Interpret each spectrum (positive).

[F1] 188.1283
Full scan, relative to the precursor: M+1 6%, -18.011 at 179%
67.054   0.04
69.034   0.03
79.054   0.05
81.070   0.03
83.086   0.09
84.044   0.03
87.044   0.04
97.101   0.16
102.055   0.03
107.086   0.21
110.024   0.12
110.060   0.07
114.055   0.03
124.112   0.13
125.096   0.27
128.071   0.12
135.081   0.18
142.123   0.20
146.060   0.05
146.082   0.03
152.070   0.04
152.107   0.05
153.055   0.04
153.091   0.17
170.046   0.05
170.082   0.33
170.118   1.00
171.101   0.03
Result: Fragments: 170.118 C9H16NO2+, 153.091 C9H13O2+, 142.123 C8H16NO+, 135.081 C9H11O+, 125.096 C8H13O+, 107.086 C8H11+. Ion C9H18NO3+, likely [M+H]+ of C9H17NO3; structure open. (p = 0.90). RT = 2.4 min Energy setting: 30.

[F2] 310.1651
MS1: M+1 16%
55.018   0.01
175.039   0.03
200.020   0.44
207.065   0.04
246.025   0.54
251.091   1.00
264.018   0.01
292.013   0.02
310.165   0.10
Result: Best structure, with high confidence: Sinapine, COc1cc(C=CC(=O)OCC[N+](C)(C)C)cc(OC)c1O (C16H24NO5, [M]+). (p = 0.91). RT = 2.4 min Energy setting: 30.
Chance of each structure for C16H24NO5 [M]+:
  Sinapine, COc1cc(C=CC(=O)OCC[N+](C)(C)C)cc(OC)c1O: 0.91
  other: 0.09

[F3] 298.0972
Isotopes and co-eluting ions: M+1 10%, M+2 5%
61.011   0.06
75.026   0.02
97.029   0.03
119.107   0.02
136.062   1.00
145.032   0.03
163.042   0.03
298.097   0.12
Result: Characteristic ions: 136.062 protonated adenine. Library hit: 5'-methylthioadenosine; C11H15N5O3S; [M+H]+; n1cnc(N)c2ncn(C3OC(CSC)C(O)C3O)c12. RT = 2.4 min Energy setting: 30.

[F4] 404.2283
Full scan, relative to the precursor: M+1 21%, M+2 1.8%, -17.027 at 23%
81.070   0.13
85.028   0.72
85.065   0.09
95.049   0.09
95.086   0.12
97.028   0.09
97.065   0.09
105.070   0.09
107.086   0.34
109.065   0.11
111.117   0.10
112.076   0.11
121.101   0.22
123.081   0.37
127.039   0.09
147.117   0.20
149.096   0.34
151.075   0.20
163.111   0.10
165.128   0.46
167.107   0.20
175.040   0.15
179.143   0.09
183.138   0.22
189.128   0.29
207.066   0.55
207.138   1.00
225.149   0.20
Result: Fragments: 207.138 C13H19O2+, 207.066 C11H11O4+, 165.128 C11H17O+, 85.028 C4H5O2+. Ion C19H34NO8+, likely [M+NH4]+ of C19H30O8; structure open. (p = 0.99). RT = 2.4 min Energy setting: 30.

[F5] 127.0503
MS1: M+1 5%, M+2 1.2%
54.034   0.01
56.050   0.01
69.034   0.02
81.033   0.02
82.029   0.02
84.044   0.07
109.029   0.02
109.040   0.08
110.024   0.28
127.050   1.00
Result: Neutral losses: H3N (ammonia) to 110.024, H2O (water) to 109.040. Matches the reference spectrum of Thymine. Formula C5H6N2O2, ion [M+H]+, structure Cc1cnc(O)nc1O. RT = 2.4 min Energy setting: 30.

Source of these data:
Source: Arabidopsis thaliana
MS platform: Thermo Q Exactive HF hybrid Orbitrap
Sample: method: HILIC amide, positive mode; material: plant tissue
Data set: Arabidopsis Nit1 knockout metabolomics
